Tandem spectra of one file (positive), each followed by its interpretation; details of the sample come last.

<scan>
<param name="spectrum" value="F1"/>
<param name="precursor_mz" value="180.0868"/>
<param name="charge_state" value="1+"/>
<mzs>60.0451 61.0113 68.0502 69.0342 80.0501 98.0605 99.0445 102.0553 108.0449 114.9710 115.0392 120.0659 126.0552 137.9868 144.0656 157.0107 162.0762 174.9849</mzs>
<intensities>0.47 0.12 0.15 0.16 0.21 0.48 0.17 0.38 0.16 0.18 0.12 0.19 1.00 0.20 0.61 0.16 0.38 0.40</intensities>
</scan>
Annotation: Likely formula C6H13NO5 ([M+H]+, ion C6H14NO5+). Retention time: 1.1 min.
Possible structures for C6H13NO5 [M+H]+ (probability): azepane-2,3,4,5,6-pentol, OC1CNC(O)C(O)C(O)C1O, p=0.06; Nojirimycin, OCC1NC(O)C(O)C(O)C1O, p=0.04; 5-[(1S)-1,2-dihydroxyethyl]pyrrolidine-2,3,4-triol, OCC(O)C1NC(O)C(O)C1O, p=0.04; not listed, p=0.86

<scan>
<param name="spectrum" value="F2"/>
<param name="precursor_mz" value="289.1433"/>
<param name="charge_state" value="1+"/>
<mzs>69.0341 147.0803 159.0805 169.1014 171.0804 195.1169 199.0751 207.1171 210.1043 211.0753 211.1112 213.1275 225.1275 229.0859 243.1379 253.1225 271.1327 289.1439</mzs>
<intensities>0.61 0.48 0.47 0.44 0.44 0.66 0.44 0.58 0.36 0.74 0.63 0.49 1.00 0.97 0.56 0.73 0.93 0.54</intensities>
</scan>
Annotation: Assigned ions: 229.0859 C14H13O3+, 225.1275 C16H17O+. Composition C17H21O4+; not identified further. Retention time: 2.1 min.

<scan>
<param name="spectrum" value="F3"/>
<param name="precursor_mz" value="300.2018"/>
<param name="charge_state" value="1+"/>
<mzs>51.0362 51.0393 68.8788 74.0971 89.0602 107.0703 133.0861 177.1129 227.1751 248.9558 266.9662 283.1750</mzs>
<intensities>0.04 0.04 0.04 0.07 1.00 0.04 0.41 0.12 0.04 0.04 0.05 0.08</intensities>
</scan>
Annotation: Fragment formulas: 283.1750 C12H27O7+, 133.0861 C6H13O3+, 107.0703 C4H11O3+, 89.0602 C4H9O2+. C12H26O7, seen as [M+NH4]+; assigned to Hexaethylene glycol, OCCOCCOCCOCCOCCOCCO. Class: Organooxygen compounds. Retention time: 2.2 min.
Possible structures for C12H26O7 [M+NH4]+ (probability): Hexaethylene glycol, OCCOCCOCCOCCOCCOCCO, p=0.91; not listed, p=0.09

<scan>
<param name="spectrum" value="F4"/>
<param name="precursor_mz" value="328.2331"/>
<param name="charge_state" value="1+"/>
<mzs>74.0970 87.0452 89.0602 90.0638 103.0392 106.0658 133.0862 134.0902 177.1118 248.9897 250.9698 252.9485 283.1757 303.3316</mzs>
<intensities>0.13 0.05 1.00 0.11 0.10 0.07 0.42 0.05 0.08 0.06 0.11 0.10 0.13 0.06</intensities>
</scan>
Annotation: Fragments: 133.0862 C6H13O3+, 89.0602 C4H9O2+. Likely formula C14H30O7 ([M+NH4]+, ion C14H34NO7+). Class: Organooxygen compounds. Retention time: 2.3 min.
Possible structures for C14H30O7 [M+NH4]+ (probability): CCOCCOCCOCCOCCOCCOCCO, p=0.48; CCC(O)COCCOCCOCCOCCOCCO, p=0.03; not listed, p=0.49

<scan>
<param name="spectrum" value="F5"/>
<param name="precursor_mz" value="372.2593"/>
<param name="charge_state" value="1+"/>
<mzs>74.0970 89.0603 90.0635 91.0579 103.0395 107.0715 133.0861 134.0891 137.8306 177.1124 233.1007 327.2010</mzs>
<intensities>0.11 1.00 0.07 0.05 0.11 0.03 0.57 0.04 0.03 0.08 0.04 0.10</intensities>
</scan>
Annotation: Main product ions: 327.2010 C14H31O8+, 177.1124 C8H17O4+, 133.0861 C6H13O3+, 103.0395 C4H7O3+, 89.0603 C4H9O2+. Likely formula C16H34O8 ([M+NH4]+, ion C16H38NO8+). Class: Organooxygen compounds. Retention time: 2.8 min.
Possible structures for C16H34O8 [M+NH4]+ (probability): CCOCCOCCOCCOCCOCCOCCOCCO, p=0.19; CC(C)(C)OOCCOCCOCCOCCOCCOCCO (in silico), p=0.09; not listed, p=0.72

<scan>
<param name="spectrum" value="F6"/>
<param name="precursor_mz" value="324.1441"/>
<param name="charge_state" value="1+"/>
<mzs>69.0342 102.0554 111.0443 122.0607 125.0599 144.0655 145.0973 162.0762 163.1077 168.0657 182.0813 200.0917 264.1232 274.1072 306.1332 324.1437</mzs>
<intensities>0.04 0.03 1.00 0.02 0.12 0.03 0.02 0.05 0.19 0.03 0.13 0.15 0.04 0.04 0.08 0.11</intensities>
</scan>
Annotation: Fragment formulas: 306.1332 C16H20NO5+, 200.0917 C9H14NO4+, 182.0813 C9H12NO3+, 162.0762 C6H12NO4+, 125.0599 C7H9O2+, 111.0443 C6H7O2+. Best ion formula, uncertain: C16H22NO6+. Retention time: 3.0 min.

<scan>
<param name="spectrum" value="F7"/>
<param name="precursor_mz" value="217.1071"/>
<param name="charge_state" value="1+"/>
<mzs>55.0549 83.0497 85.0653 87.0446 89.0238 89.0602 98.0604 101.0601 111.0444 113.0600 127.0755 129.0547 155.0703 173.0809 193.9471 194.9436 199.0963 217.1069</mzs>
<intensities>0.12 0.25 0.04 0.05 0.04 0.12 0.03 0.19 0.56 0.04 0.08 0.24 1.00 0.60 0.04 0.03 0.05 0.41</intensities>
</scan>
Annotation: Fragment formulas: 173.0809 C8H13O4+, 155.0703 C8H11O3+. Composition C10H17O5+; not identified further. Retention time: 3.8 min.

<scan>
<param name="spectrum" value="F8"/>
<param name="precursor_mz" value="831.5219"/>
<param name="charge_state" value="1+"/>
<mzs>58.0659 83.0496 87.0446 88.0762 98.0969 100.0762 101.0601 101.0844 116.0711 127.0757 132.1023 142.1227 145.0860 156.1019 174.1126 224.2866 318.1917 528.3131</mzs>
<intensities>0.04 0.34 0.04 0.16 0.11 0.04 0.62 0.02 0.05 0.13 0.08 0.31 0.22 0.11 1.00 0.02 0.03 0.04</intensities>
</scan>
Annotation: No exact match. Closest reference: Spiramycin, COC1C(O)CC(=O)OC(C)CC=CC=CC(OC2CCC(N(C)C)C(C)O2)C(C)CC(CC=O)C1OC1OC(C)C(OC2CC(C)(O)C(O)C(C)O2)C(N(C)C)C1O ([M+H]+ 843.5213), shifted by -12.0000 (-C). Formula C42H74N2O14, [M+H]+. The scaffold is a hypothesis. Retention time: 3.9 min.

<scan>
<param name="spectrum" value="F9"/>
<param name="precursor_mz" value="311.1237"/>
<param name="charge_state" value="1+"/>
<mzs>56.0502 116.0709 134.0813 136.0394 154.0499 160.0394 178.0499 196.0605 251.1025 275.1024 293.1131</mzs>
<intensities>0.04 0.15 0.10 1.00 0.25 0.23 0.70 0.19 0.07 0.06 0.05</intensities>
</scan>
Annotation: Assigned ions: 196.0605 C9H10NO4+, 178.0499 C9H8NO3+, 160.0394 C9H6NO2+, 154.0499 C7H8NO3+, 136.0394 C7H6NO2+, 116.0709 C5H10NO2+. Likely formula C14H18N2O6 ([M+H]+, ion C14H19N2O6+). Retention time: 4.2 min.
Possible structures for C14H18N2O6 [M+H]+ (probability): COC(=O)C(NC(=O)c1cccc(NC(C)=O)c1O)C(C)O (in silico), p=0.14; not listed, p=0.86

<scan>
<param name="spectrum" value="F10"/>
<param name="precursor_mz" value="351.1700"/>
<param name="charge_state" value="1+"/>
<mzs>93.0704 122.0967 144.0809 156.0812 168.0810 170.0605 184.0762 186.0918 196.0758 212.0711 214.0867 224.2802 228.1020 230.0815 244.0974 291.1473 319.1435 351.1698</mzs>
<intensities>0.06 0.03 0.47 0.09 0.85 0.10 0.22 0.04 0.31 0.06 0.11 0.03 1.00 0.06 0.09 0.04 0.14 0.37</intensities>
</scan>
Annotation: Assigned ions: 228.1020 C14H14NO2+, 168.0810 C12H10N+, 144.0809 C10H10N+. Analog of Lochnericine (CCC12CC(C(=O)OC)=C3Nc4ccccc4C34CCN(CC3OC31)C42); mass difference -2.0157, -H2. That gives C21H22N2O3 ([M+H]+). The link is tentative. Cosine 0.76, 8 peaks. Retention time: 4.5 min.

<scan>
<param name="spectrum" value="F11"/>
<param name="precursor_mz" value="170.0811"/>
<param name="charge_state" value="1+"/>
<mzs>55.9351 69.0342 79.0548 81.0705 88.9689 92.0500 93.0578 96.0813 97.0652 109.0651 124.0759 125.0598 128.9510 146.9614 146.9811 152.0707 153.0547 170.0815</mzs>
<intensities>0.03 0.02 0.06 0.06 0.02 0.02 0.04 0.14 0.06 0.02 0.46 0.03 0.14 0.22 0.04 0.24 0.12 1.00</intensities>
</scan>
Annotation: Fragments: 152.0707 C8H10NO2+, 124.0759 C7H10NO+. Composition C8H12NO3+; not identified further. Retention time: 4.9 min.

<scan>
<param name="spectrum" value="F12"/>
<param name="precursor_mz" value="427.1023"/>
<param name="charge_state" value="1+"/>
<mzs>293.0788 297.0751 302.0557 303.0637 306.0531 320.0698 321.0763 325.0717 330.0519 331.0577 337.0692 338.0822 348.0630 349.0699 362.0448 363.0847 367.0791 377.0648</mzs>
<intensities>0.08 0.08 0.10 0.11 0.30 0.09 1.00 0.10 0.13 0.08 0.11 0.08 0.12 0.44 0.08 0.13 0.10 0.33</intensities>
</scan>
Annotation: Likely formula C22H18O9 ([M+H]+, ion C22H19O9+). Retention time: 5.2 min.

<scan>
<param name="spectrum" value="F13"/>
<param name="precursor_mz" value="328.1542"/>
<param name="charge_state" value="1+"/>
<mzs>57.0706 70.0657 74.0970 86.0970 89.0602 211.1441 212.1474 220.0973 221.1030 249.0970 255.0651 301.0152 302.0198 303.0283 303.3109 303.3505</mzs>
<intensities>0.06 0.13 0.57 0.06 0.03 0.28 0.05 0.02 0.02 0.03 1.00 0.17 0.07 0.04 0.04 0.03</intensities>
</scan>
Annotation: Composition C19H22NO4+; not identified further. Retention time: 5.6 min.

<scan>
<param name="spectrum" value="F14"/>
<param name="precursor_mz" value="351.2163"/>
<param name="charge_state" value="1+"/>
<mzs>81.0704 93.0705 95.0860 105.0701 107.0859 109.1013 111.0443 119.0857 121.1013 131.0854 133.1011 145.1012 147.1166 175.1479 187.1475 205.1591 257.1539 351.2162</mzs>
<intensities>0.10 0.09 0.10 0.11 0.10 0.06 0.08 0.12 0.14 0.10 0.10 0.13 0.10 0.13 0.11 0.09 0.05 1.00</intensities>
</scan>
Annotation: Fragments: 175.1479 C13H19+, 145.1012 C11H13+, 121.1013 C9H13+. Composition C20H31O5+; not identified further. Retention time: 5.7 min.

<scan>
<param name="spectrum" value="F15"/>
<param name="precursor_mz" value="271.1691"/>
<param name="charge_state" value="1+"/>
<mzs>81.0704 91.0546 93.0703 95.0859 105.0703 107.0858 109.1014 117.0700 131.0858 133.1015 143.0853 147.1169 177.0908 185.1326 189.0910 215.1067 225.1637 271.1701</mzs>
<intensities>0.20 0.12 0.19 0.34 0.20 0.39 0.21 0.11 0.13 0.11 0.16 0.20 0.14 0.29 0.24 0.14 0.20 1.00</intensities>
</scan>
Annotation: Peaks explained: 189.0910 C12H13O2+, 185.1326 C14H17+, 107.0858 C8H11+, 95.0859 C7H11+. Composition C18H23O2+; not identified further. Retention time: 5.7 min.

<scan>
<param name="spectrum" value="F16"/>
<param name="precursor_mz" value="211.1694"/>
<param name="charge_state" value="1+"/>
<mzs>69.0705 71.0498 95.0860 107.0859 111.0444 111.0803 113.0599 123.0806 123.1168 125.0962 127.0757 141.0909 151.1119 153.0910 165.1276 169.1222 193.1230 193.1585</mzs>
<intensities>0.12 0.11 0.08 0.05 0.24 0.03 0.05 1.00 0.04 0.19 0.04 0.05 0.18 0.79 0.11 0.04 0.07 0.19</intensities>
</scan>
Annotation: Main product ions: 153.0910 C9H13O2+, 123.0806 C8H11O+, 111.0444 C6H7O2+. Composition C13H23O2+; not identified further. Retention time: 6.0 min.

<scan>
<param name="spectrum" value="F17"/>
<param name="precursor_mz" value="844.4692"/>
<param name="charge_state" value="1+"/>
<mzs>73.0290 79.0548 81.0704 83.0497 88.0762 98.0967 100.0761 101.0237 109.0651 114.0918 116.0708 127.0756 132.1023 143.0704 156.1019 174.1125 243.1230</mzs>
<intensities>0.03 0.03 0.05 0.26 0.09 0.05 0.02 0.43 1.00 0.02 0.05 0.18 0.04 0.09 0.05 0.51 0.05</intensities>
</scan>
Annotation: Fragment formulas: 174.1125 C8H16NO3+, 127.0756 C7H11O2+, 109.0651 C7H9O+, 83.0497 C5H7O+. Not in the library, but it fragments like midecamycin (CCC(=O)OC1CC(=O)OC(C)CC=CC=CC(O)C(C)CC(CC=O)C(OC2OC(C)C(OC3CC(C)(O)C(OC(=O)CC)C(C)O3)C(N(C)C)C2O)C1OC) offset by +30.0106 = +CH2O. So [M+H]+ of C42H69NO16. The scaffold is a hypothesis. Retention time: 6.3 min.

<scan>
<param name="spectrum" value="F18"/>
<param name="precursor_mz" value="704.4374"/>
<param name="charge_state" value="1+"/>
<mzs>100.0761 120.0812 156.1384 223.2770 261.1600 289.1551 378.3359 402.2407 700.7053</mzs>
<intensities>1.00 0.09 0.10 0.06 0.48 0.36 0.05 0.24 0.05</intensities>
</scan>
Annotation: Fragment formulas: 289.1551 C16H21N2O3+, 261.1600 C15H21N2O2+, 156.1384 C9H18NO+, 100.0761 C5H10NO+. Likely formula C40H57N5O6 ([M+H]+, ion C40H58N5O6+). Class: Polypeptides. Retention time: 7.9 min.
Possible structures (probability): C=C(C)C(=O)C(CC(C)C)NC(=O)C(Cc1ccccc1)NC(=O)C(CC(C)C)NC(=O)C(CCc1ccccc1)NC(=O)CN1CCOCC1 as [M+H]+, p=0.46; CC(C)CC(NC(=O)C(CCc1ccccc1)NC(=O)CN1CCOCC1)C(=O)NC(Cc1ccccc1)C(=O)NC(CC(C)C)C(=O)C(C)(C)O as [M+H-H2O]+, p=0.14; not listed, p=0.40

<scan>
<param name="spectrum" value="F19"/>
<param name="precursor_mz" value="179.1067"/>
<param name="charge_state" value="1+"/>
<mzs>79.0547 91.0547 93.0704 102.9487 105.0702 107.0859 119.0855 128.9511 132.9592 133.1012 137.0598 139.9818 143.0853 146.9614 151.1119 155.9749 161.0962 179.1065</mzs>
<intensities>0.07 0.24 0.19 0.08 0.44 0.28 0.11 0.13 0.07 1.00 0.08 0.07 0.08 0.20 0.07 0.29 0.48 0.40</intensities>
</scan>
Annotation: Main product ions: 161.0962 C11H13O+, 133.1012 C10H13+, 107.0859 C8H11+, 105.0702 C8H9+. Composition C11H15O2+; not identified further. Retention time: 7.9 min.

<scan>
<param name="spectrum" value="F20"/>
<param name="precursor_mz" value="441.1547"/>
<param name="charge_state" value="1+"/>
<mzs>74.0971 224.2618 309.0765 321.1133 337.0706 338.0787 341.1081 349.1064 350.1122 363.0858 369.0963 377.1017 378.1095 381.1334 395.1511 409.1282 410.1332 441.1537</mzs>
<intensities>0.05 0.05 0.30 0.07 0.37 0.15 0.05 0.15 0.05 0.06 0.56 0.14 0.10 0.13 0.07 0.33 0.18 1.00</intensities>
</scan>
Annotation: Fragment formulas: 369.0963 C20H17O7+, 337.0706 C19H13O6+. Composition C24H25O8+; not identified further. Retention time: 8.7 min.

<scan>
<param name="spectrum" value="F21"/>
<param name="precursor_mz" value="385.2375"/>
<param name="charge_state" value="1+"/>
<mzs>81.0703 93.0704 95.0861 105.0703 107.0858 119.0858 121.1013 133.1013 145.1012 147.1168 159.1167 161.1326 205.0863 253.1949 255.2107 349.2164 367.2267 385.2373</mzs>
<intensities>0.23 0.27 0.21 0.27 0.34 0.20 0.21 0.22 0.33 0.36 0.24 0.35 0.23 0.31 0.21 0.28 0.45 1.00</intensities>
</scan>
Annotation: Assigned ions: 367.2267 C24H31O3+, 253.1949 C19H25+, 161.1326 C12H17+, 147.1168 C11H15+, 145.1012 C11H13+, 107.0858 C8H11+. Likely formula C24H32O4 ([M+H]+, ion C24H33O4+). Class: Steroids and steroid derivatives. Retention time: 8.7 min.
Possible structures (probability): Resibufogenin, CC12CCC(O)CC1CCC1C2CCC2(C)C(c3ccc(=O)oc3)CC3OC312 as [M+H]+, p=0.28; CC12CCC(O)CC1CCC1C2CCC2(C)C(C34C=CC(=O)OC3O4)CCC12O as [M+H-H2O]+, p=0.06; CC12CCC(O)CC1CCC1C2CCC2(C)C(O)(c3ccc(=O)oc3)CCC12O as [M+H-H2O]+, p=0.06; CC1CC2C(CCC3CC(O)CCC32C)C23OC2CC(c2ccc(=O)oc2)C13 as [M+H]+, p=0.04; not listed, p=0.56

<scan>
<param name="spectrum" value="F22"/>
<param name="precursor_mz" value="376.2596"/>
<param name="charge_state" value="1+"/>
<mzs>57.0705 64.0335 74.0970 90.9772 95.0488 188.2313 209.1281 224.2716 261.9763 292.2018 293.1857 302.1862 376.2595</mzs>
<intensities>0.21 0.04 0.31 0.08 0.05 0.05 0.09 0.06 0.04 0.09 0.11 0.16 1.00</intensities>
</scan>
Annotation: Assigned ions: 302.1862 C17H24N3O2+, 293.1857 C16H25N2O3+, 292.2018 C16H26N3O2+, 209.1281 C11H17N2O2+, 74.0970 C4H12N+, 57.0705 C4H9+. Likely formula C21H33N3O3 ([M+H]+, ion C21H34N3O3+). Class: Benzene and substituted derivatives. Retention time: 9.0 min.
Possible structures for C21H33N3O3 [M+H]+ (probability): CC(C)(C)C(=O)Nc1cc(NC(=O)C(C)(C)C)cc(NC(=O)C(C)(C)C)c1, p=0.51; N-[3,5-bis(2-methylbutanoylamino)phenyl]-2-methylbutanamide, CCC(C)C(=O)Nc1cc(NC(=O)C(C)CC)cc(NC(=O)C(C)CC)c1, p=0.09; not listed, p=0.40

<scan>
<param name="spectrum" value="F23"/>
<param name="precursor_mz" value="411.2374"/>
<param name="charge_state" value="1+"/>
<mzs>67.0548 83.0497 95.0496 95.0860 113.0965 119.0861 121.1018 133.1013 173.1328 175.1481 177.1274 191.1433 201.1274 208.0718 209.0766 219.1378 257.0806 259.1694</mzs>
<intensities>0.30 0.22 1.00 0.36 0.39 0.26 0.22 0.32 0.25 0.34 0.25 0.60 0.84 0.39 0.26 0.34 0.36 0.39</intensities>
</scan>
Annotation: Main product ions: 259.1694 C17H23O2+, 201.1274 C14H17O+, 191.1433 C13H19O+, 113.0965 C7H13O+, 95.0860 C7H11+, 95.0496 C6H7O+. Level 3: C22H34O7 | [M+H]+ | Forskolin or isomer | C=CC1(C)CC(=O)C2(O)C(C)(O1)C(OC(C)=O)C(O)C1C(C)(C)CCC(O)C12C. Class: Prenol lipids. Retention time: 9.2 min.

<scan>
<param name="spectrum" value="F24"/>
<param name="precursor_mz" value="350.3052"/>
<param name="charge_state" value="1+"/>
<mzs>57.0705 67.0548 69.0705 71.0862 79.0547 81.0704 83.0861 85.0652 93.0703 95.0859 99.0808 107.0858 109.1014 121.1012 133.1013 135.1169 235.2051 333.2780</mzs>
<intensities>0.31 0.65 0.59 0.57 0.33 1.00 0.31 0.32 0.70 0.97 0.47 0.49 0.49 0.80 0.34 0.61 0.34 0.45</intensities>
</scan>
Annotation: Fragment formulas: 121.1012 C9H13+, 95.0859 C7H11+, 93.0703 C7H9+, 81.0704 C6H9+. Composition C22H40NO2+; not identified further. Retention time: 9.7 min.

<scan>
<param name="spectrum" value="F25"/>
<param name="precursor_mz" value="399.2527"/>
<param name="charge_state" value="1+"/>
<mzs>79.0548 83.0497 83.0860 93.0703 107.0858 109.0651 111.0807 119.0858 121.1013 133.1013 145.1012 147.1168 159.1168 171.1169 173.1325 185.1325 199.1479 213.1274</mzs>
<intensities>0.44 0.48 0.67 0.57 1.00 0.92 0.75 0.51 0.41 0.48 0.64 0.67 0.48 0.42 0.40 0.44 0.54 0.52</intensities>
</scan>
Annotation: Fragments: 147.1168 C11H15+, 145.1012 C11H13+, 111.0807 C7H11O+, 109.0651 C7H9O+, 107.0858 C8H11+, 83.0860 C6H11+. Composition C25H35O4+; not identified further. Retention time: 9.8 min.

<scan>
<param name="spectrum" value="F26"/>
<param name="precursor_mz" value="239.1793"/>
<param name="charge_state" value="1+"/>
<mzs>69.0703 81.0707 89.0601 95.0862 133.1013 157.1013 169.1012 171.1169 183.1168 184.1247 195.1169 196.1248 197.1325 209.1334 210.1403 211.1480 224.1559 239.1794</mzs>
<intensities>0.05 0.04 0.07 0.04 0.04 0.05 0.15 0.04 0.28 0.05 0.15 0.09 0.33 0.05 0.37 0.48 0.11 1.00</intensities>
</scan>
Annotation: Peaks explained: 211.1480 C16H19+, 197.1325 C15H17+, 195.1169 C15H15+, 183.1168 C14H15+, 169.1012 C13H13+, 69.0703 C5H9+. Best ion formula, uncertain: C18H23+. Retention time: 9.8 min.

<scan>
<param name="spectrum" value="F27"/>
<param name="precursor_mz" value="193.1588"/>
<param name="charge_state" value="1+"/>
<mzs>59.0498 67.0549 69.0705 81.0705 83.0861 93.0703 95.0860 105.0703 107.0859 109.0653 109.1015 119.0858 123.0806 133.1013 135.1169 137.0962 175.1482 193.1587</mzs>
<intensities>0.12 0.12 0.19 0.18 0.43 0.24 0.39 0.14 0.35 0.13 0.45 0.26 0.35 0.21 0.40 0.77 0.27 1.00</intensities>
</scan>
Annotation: Fragments: 137.0962 C9H13O+, 135.1169 C10H15+, 109.1015 C8H13+, 107.0859 C8H11+, 95.0860 C7H11+, 83.0861 C6H11+. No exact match. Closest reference: 12-Hydroxy lauric acid, O=C(O)CCCCCCCCCCCO ([M+H-2H2O]+ 181.1587), shifted by +12.0000 (+C). Ion formula C13H21O+. Treat the relationship as a lead only. Retention time: 9.9 min.

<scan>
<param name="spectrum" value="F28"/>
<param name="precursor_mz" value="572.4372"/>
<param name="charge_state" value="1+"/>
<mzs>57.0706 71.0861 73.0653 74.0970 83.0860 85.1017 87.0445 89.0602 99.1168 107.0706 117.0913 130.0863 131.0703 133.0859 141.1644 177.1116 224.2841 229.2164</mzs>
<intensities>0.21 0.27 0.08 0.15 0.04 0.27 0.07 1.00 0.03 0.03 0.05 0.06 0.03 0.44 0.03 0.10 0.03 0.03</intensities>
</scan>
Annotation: Main product ions: 133.0859 C6H13O3+, 89.0602 C4H9O2+, 85.1017 C6H13+, 71.0861 C5H11+. Composition C28H62NO10+; not identified further. Class: Organooxygen compounds. Retention time: 9.9 min.

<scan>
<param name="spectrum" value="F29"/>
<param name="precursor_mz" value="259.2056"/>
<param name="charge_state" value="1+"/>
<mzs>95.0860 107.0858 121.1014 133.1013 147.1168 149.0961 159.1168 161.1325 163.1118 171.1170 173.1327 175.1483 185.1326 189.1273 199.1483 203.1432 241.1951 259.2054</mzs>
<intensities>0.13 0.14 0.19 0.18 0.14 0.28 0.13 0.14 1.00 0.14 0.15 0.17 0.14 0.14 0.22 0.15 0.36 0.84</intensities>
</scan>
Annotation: Assigned ions: 241.1951 C18H25+, 163.1118 C11H15O+. Composition C18H27O+; not identified further. Retention time: 10.2 min.

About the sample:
Instrument: Q Exactive HF
Study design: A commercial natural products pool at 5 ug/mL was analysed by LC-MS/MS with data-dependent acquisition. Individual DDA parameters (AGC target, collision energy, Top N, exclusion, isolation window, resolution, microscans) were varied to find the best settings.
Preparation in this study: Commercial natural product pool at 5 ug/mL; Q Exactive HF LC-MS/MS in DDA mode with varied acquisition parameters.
Sample metadata: method: DDA, AGC target 1E6; material: commercial natural products pool; dose: 5 ug/mL
Study: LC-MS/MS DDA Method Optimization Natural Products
Keywords: Natural compounds, Parameters, DDA
Accession: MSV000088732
